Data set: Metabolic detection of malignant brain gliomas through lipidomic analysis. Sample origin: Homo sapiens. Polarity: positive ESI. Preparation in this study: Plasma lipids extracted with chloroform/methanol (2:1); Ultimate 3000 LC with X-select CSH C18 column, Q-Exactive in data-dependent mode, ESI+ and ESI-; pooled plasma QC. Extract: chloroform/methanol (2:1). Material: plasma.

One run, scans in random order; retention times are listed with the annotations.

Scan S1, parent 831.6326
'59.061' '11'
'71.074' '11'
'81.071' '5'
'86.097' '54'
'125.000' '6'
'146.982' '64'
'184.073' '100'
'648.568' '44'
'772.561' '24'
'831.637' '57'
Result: Composition C47H89N2NaO6P+; not identified further. Class: Sphingolipids. (p = 0.99). Eluted at 9.0 min.
Assigned peaks: 831.637 precursor | 772.561 C44H80NNaO6P+ loss of C3H9N | 86.097 C5H12N+ | 81.071 C6H9+ | 59.061 C2H7N2+

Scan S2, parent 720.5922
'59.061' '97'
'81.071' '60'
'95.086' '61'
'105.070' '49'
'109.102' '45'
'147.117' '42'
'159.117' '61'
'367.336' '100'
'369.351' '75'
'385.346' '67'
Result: C47H78NO4+; most likely C47H74O4 as [M+NH4]+. No structure assigned. Class: Steroids and steroid derivatives. (p = 0.97). Eluted at 11.0 min.
Assigned peaks: 385.346 C27H45O+ | 369.351 C27H45+ | 367.336 C27H43+ | 159.117 C12H15+ | 147.117 C11H15+ | 109.102 C8H13+ | 105.070 C8H9+ | 95.086 C7H11+ | 81.071 C6H9+
Possible structures for C47H74O4 [M+NH4]+ (probability): CCCCCC(O)C=CC1C(=O)C=CC1CC=CCCCC(=O)OC1CCC2(C)C(=CCC3C2CCC2(C)C(C(C)CCCC(C)C)CCC32)C1, p=0.47 | something else, p=0.53

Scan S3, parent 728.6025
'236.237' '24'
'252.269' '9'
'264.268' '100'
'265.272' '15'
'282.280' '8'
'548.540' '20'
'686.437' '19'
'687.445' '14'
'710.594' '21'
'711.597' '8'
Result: Fragments are those of a hexosylceramide. Mass fits HexCer 18:1;O2/18:0, C42H81NO8, as [M+H]+. Eluted at 9.2 min.
Assigned peaks: 710.594 C42H80NO7+ loss of H2O | 548.540 C36H70NO2+ | 282.280 C18H36NO+ | 264.268 C18H34N+ | 252.269 C17H34N+ | 236.237 C16H30N+

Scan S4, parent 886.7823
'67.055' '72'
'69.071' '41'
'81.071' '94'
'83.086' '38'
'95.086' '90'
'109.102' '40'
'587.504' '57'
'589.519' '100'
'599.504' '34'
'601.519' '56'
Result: Composition C56H104NO6+; not identified further. Class: Glycerolipids. (p = 1.00). Eluted at 12.9 min.
Assigned peaks: 601.519 C39H69O4+ | 599.504 C39H67O4+ | 589.519 C38H69O4+ | 587.504 C38H67O4+ | 109.102 C8H13+ | 95.086 C7H11+ | 83.086 C6H11+ | 81.071 C6H9+ | 69.071 C5H9+ | 67.055 C5H7+

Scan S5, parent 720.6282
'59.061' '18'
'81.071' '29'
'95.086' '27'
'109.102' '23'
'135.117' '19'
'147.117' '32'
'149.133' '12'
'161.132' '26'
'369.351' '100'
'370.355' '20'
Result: C48H82NO3+; most likely C48H78O3 as [M+NH4]+. No structure assigned. (p = 0.97). Eluted at 12.4 min.
Assigned peaks: 369.351 C27H45+ | 161.132 C12H17+ | 149.133 C11H17+ | 147.117 C11H15+ | 135.117 C10H15+ | 109.102 C8H13+ | 95.086 C7H11+ | 81.071 C6H9+

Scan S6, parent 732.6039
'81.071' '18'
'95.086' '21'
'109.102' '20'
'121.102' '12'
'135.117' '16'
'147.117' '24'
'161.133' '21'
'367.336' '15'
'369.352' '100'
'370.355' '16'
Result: Composition C47H83KNO2+; not identified further. Another ion of the same compound would help confirm this. (p = 0.94). Eluted at 13.2 min.
Assigned peaks: 369.352 C27H45+ | 367.336 C27H43+ | 161.133 C12H17+ | 147.117 C11H15+ | 135.117 C10H15+ | 121.102 C9H13+ | 109.102 C8H13+ | 95.086 C7H11+ | 81.071 C6H9+

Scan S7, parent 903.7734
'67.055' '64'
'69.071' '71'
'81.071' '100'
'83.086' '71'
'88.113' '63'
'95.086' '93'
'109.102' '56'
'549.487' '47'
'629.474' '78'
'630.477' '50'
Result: Composition C55H103N2O7+; not identified further. Another ion of the same compound would help confirm this. (p = 0.90). Eluted at 12.0 min.
Assigned peaks: 109.102 C8H13+ | 95.086 C7H11+ | 88.113 C5H14N+ | 83.086 C6H11+ | 81.071 C6H9+ | 69.071 C5H9+ | 67.055 C5H7+

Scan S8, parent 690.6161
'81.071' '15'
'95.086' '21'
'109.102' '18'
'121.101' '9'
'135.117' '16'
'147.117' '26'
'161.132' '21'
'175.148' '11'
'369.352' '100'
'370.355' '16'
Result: Composition C45H81NNaO2+; not identified further. Another ion of the same compound would help confirm this. (p = 0.98). Eluted at 13.6 min.
Assigned peaks: 175.148 C13H19+ | 161.132 C12H17+ | 147.117 C11H15+ | 135.117 C10H15+ | 121.101 C9H13+ | 109.102 C8H13+ | 95.086 C7H11+ | 81.071 C6H9+

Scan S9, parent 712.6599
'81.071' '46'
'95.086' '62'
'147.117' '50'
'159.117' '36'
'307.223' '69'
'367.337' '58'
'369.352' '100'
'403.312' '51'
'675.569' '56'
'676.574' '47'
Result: Composition C47H86NO3+; not identified further. Class: Steroids and steroid derivatives. (p = 0.98). Eluted at 12.5 min.
Assigned peaks: 369.352 C27H45+ | 367.337 C27H43+ | 159.117 C12H15+ | 147.117 C11H15+ | 95.086 C7H11+ | 81.071 C6H9+

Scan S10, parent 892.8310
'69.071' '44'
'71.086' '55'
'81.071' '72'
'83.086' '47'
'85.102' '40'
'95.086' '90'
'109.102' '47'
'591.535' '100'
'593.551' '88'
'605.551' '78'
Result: Composition C56H110NO6+; not identified further. (p = 1.00). Eluted at 13.6 min.
Assigned peaks: 605.551 C39H73O4+ | 593.551 C38H73O4+ | 591.535 C38H71O4+ | 109.102 C8H13+ | 95.086 C7H11+ | 85.102 C6H13+ | 83.086 C6H11+ | 81.071 C6H9+ | 71.086 C5H11+ | 69.071 C5H9+

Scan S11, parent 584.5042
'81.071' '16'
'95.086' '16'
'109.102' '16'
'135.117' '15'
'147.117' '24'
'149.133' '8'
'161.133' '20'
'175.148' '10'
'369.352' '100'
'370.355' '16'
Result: Tentative composition C38H66NO3+. (p = 0.59). Eluted at 10.7 min.
Assigned peaks: 369.352 C27H45+ | 175.148 C13H19+ | 161.133 C12H17+ | 149.133 C11H17+ | 147.117 C11H15+ | 135.117 C10H15+ | 109.102 C8H13+ | 95.086 C7H11+ | 81.071 C6H9+
Possible structures for C38H62O3 [M+NH4]+ (probability): CC(C)=CCCC(C)=CCOC(=O)OC1CCC2(C)C(=CCC3C2CCC2(C)C(C(C)CCCC(C)C)CCC32)C1, p=0.10 | something else, p=0.90

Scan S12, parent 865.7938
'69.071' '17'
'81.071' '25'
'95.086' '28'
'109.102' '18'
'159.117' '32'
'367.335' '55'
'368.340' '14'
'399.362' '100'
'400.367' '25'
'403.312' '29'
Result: Composition C53H105N2O6+; not identified further. Another ion of the same compound would help confirm this. (p = 0.91). Eluted at 13.2 min.
Assigned peaks: 159.117 C12H15+ | 109.102 C8H13+ | 95.086 C7H11+ | 81.071 C6H9+ | 69.071 C5H9+

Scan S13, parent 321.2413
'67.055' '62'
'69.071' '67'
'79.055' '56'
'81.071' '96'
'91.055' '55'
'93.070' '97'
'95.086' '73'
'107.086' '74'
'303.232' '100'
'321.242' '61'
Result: C20H33O3+; most likely C20H32O3 as [M+H]+. No structure assigned. (p = 0.78). Eluted at 12.1 min.
Assigned peaks: 321.242 precursor | 303.232 C20H31O2+ loss of H2O | 107.086 C8H11+ | 95.086 C7H11+ | 93.070 C7H9+ | 91.055 C7H7+ | 81.071 C6H9+ | 79.055 C6H7+ | 69.071 C5H9+ | 67.055 C5H7+

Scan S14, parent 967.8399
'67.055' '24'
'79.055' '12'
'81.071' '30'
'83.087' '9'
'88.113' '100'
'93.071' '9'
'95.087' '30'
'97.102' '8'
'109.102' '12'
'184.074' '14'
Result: Composition C61H111N2O6+; not identified further. Another ion of the same compound would help confirm this. (p = 0.95). Eluted at 13.1 min.
Assigned peaks: 109.102 C8H13+ | 97.102 C7H13+ | 95.087 C7H11+ | 93.071 C7H9+ | 88.113 C5H14N+ | 83.087 C6H11+ | 81.071 C6H9+ | 79.055 C6H7+ | 67.055 C5H7+

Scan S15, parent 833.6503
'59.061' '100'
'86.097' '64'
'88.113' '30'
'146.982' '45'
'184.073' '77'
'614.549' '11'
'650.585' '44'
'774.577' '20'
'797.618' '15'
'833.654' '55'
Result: C47H91N2NaO6P+; most likely C47H91N2O6P as [M+Na]+. No structure assigned. Class: Sphingolipids. (p = 0.92). Eluted at 10.5 min.
Assigned peaks: 833.654 precursor | 774.577 C44H82NNaO6P+ loss of C3H9N | 88.113 C5H14N+ | 86.097 C5H12N+ | 59.061 C2H7N2+

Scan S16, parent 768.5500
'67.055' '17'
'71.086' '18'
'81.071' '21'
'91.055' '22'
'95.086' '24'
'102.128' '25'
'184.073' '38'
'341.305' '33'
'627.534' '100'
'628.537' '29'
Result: Composition C43H79NO8P+; not identified further. Class: Glycerophospholipids. (p = 0.99). Eluted at 9.2 min.
Assigned peaks: 627.534 C41H71O4+ | 341.305 C21H41O3+ | 102.128 C6H16N+ | 95.086 C7H11+ | 91.055 C7H7+ | 81.071 C6H9+ | 71.086 C5H11+ | 67.055 C5H7+

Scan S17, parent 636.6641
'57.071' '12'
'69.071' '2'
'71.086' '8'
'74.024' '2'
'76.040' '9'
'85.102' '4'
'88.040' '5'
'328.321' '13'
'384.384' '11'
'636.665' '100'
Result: Formula only (level 4): ion C42H86NO2+; adduct uncertain. Eluted at 13.6 min.
Assigned peaks: 636.665 precursor | 384.384 C24H50NO2+ | 328.321 C20H42NO2+ | 88.040 C3H6NO2+ | 85.102 C6H13+ | 76.040 C2H6NO2+ | 74.024 C2H4NO2+ | 71.086 C5H11+ | 69.071 C5H9+ | 57.071 C4H9+

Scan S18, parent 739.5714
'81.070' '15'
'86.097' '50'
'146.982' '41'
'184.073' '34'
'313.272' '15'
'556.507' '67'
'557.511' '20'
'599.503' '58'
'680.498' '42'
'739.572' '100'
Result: [M+Na]+ of SM 35:1;O2, C40H81N2O6P. (p = 0.91). Eluted at 7.7 min.
Assigned peaks: 739.572 precursor | 680.498 C37H72NNaO6P+ loss of C3H9N | 313.272 C19H37O3+ | 86.097 C5H12N+ | 81.070 C6H9+

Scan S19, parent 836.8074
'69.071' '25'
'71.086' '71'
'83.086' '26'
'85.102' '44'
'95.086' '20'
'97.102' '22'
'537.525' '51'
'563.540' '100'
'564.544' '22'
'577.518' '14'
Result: Composition C53H106NO5+; not identified further. Class: Glycerolipids. (p = 1.00). Eluted at 13.6 min.
Assigned peaks: 563.540 C37H71O3+ | 537.525 C35H69O3+ | 97.102 C7H13+ | 95.086 C7H11+ | 85.102 C6H13+ | 83.086 C6H11+ | 71.086 C5H11+ | 69.071 C5H9+

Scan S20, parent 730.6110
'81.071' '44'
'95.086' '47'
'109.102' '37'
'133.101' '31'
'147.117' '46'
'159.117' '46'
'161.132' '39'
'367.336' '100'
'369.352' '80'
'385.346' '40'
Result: Composition C47H81NNaO3+; not identified further. Another ion of the same compound would help confirm this. (p = 0.96). Eluted at 11.9 min.
Assigned peaks: 161.132 C12H17+ | 159.117 C12H15+ | 147.117 C11H15+ | 133.101 C10H13+ | 109.102 C8H13+ | 95.086 C7H11+ | 81.071 C6H9+

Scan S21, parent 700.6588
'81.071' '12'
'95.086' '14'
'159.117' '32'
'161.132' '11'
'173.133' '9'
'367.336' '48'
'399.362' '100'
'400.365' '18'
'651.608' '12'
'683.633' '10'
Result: C46H86NO3+; most likely C46H82O3 as [M+NH4]+. No structure assigned. Class: Steroids and steroid derivatives. (p = 0.93). Eluted at 13.6 min.
Assigned peaks: 683.633 C46H83O3+ loss of NH3 | 651.608 C45H79O2+ loss of CH7NO | 399.362 C28H47O+ | 367.336 C27H43+ | 173.133 C13H17+ | 161.132 C12H17+ | 159.117 C12H15+ | 95.086 C7H11+ | 81.071 C6H9+

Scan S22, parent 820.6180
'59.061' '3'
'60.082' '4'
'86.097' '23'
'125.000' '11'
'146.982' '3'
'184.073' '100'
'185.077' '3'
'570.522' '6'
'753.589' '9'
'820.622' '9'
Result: C48H87NO7P+; most likely C48H86NO7P as [M+H]+. No structure assigned. Class: Glycerophospholipids. (p = 0.92). Eluted at 8.5 min.
Assigned peaks: 820.622 precursor | 125.000 C2H6O4P+ | 86.097 C5H12N+

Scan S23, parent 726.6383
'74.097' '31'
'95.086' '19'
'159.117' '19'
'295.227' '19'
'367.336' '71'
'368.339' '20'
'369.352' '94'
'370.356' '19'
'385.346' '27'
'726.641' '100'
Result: Composition C47H84NO4+; not identified further. Class: Steroids and steroid derivatives. (p = 0.96). Eluted at 11.0 min.
Assigned peaks: 726.641 precursor | 385.346 C27H45O+ | 369.352 C27H45+ | 367.336 C27H43+ | 295.227 C18H31O3+ | 159.117 C12H15+ | 95.086 C7H11+

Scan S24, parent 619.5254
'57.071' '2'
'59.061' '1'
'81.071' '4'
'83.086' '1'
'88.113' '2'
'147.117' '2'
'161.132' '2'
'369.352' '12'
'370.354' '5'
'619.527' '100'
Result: Tentative composition C37H72NaO5+. Eluted at 11.3 min.
Assigned peaks: 619.527 precursor | 161.132 C12H17+ | 147.117 C11H15+ | 83.086 C6H11+ | 81.071 C6H9+ | 57.071 C4H9+

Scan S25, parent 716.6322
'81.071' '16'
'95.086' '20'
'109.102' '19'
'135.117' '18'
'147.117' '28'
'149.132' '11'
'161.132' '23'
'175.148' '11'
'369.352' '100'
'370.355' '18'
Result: Composition C47H83NNaO2+; not identified further. Another ion of the same compound would help confirm this. (p = 0.91). Eluted at 13.1 min.
Assigned peaks: 175.148 C13H19+ | 161.132 C12H17+ | 149.132 C11H17+ | 147.117 C11H15+ | 135.117 C10H15+ | 109.102 C8H13+ | 95.086 C7H11+ | 81.071 C6H9+

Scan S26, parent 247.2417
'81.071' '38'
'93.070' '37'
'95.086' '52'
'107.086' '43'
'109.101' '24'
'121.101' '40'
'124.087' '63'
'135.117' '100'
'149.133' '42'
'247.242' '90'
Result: Composition C18H31+; not identified further. (p = 1.00). Eluted at 13.2 min.
Assigned peaks: 247.242 precursor | 149.133 C11H17+ loss of C7H14 | 135.117 C10H15+ | 121.101 C9H13+ | 109.101 C8H13+ | 107.086 C8H11+ | 95.086 C7H11+ | 93.070 C7H9+ | 81.071 C6H9+

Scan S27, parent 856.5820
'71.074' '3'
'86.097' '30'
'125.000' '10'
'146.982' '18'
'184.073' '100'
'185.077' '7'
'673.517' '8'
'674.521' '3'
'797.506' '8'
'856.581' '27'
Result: [M+H]+ of PC 42:9, C50H82NO8P. (p = 0.95). Eluted at 8.3 min.
Assigned peaks: 856.581 precursor | 125.000 C2H6O4P+ | 86.097 C5H12N+

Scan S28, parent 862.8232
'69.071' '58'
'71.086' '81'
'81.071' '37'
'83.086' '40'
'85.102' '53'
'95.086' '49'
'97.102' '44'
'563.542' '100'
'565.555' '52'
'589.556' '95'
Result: Composition C55H108NO5+; not identified further. Class: Glycerolipids. (p = 1.00). Eluted at 13.7 min.
Assigned peaks: 589.556 C39H73O3+ | 565.555 C37H73O3+ | 563.542 C37H71O3+ | 97.102 C7H13+ | 95.086 C7H11+ | 85.102 C6H13+ | 83.086 C6H11+ | 81.071 C6H9+ | 71.086 C5H11+ | 69.071 C5H9+

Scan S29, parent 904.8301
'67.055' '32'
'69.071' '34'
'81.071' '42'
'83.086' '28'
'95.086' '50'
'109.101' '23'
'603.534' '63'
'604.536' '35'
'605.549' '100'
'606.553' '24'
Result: Composition C57H110NO6+; not identified further. Class: Glycerolipids. (p = 1.00). Eluted at 13.6 min.
Assigned peaks: 605.549 C39H73O4+ | 604.536 C38H70NO4+ | 603.534 C39H71O4+ | 109.101 C8H13+ | 95.086 C7H11+ | 83.086 C6H11+ | 81.071 C6H9+ | 69.071 C5H9+ | 67.055 C5H7+

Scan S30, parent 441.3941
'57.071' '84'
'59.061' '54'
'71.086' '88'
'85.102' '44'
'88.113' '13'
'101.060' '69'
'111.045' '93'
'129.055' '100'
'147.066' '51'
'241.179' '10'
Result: C27H53O4+; most likely C27H52O4 as [M+H]+. No structure assigned. Class: Fatty Acyls. (p = 0.90). Eluted at 16.8 min.
Assigned peaks: 241.179 C14H25O3+ | 147.066 C6H11O4+ | 129.055 C6H9O3+ | 111.045 C6H7O2+ | 101.060 C5H9O2+ | 85.102 C6H13+ | 71.086 C5H11+ | 57.071 C4H9+
Possible structures for C27H52O4 [M+H]+ (probability): CCCCCCCCCCCCCOC(=O)CCCCC(=O)OCCCCCCCC (in silico), p=0.14 | something else, p=0.86

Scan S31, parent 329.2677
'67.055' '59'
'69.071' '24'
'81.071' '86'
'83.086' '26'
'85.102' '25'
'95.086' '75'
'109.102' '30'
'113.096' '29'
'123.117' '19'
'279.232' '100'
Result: C19H37O4+; most likely C19H36O4 as [M+H]+. No structure assigned. (p = 0.85). Eluted at 11.8 min.
Assigned peaks: 279.232 C18H31O2+ loss of CH6O2 | 123.117 C9H15+ | 113.096 C7H13O+ | 109.102 C8H13+ | 95.086 C7H11+ | 85.102 C6H13+ | 83.086 C6H11+ | 81.071 C6H9+ | 69.071 C5H9+ | 67.055 C5H7+

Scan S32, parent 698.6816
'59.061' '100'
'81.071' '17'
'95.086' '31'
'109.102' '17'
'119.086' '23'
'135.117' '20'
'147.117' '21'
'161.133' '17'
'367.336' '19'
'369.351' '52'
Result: Fragments are those of a cholesteryl ester. Mass fits CE 20:0, C47H84O2, as [M+NH4]+. Branching and the place of the chain on the backbone are not determined. Eluted at 13.8 min.
Assigned peaks: 369.351 C27H45+ | 367.336 C27H43+ | 161.133 C12H17+ | 147.117 C11H15+ | 135.117 C10H15+ | 119.086 C9H11+ | 109.102 C8H13+ | 95.086 C7H11+ | 81.071 C6H9+

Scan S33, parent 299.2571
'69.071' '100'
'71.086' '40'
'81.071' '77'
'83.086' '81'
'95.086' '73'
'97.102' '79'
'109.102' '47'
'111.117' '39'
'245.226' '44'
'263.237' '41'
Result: Composition C18H35O3+; not identified further. (p = 1.00). Eluted at 12.4 min.
Assigned peaks: 263.237 C18H31O+ loss of 2 H2O | 245.226 C18H29+ loss of 3 H2O | 111.117 C8H15+ | 109.102 C8H13+ | 97.102 C7H13+ | 95.086 C7H11+ | 83.086 C6H11+ | 81.071 C6H9+ | 71.086 C5H11+ | 69.071 C5H9+

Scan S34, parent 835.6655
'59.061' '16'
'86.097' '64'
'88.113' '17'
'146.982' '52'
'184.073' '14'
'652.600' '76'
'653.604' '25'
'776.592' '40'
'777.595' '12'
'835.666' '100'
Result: [M+Na]+ of SM 42:2;O2, C47H93N2O6P. (p = 0.91). Eluted at 10.9 min.
Assigned peaks: 835.666 precursor | 776.592 C44H84NNaO6P+ loss of C3H9N | 88.113 C5H14N+ | 86.097 C5H12N+ | 59.061 C2H7N2+

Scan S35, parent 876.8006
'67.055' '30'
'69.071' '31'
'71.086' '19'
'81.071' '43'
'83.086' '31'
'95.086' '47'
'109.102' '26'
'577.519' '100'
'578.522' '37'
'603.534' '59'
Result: Composition C55H106NO6+; not identified further. Class: Glycerolipids. (p = 1.00). Eluted at 14.5 min.
Assigned peaks: 603.534 C39H71O4+ | 577.519 C37H69O4+ | 109.102 C8H13+ | 95.086 C7H11+ | 83.086 C6H11+ | 81.071 C6H9+ | 71.086 C5H11+ | 69.071 C5H9+ | 67.055 C5H7+
